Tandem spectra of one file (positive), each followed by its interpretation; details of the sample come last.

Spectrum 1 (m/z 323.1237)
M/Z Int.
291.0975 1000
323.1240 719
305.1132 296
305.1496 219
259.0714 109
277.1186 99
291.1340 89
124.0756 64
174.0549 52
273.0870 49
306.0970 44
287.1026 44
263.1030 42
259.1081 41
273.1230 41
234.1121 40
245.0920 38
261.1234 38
Tentative composition C15H19N2O6+. Eluted at 161 s.

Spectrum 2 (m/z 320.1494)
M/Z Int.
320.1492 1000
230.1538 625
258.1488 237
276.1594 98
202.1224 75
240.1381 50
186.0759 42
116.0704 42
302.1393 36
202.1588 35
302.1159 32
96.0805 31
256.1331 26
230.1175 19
Main product ions: 276.1594 C16H22NO3+, 258.1488 C16H20NO2+, 240.1381 C16H18NO+, 230.1538 C15H20NO+, 202.1224 C13H16NO+, 186.0759 C8H12NO4+. Likely formula C17H21NO5 ([M+H]+, ion C17H22NO5+). Eluted at 159 s.

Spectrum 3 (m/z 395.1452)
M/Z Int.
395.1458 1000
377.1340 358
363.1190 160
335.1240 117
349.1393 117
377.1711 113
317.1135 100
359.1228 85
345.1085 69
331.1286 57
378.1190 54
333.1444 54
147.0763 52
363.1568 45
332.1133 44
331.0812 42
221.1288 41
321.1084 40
Tentative composition C18H23N2O8+. Eluted at 160 s.

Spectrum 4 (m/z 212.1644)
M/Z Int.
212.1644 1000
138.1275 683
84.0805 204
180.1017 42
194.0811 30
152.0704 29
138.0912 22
Fragment formulas: 138.1275 C9H16N+, 84.0805 C5H10N+. Ion formula C12H22NO2+; adduct and structure open. Eluted at 161 s.

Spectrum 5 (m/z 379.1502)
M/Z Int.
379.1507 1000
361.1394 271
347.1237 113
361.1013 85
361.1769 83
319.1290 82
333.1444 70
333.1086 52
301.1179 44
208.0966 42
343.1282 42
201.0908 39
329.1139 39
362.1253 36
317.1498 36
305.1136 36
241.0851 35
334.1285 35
Assigned ions: 361.1394 C18H21N2O6+, 347.1237 C17H19N2O6+, 333.1444 C17H21N2O5+, 319.1290 C16H19N2O5+, 301.1179 C16H17N2O4+, 208.0966 C11H14NO3+. Ion formula C18H23N2O7+; adduct and structure open. Eluted at 160 s.

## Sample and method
Acquired on: Orbitrap Fusion Lumos
Material: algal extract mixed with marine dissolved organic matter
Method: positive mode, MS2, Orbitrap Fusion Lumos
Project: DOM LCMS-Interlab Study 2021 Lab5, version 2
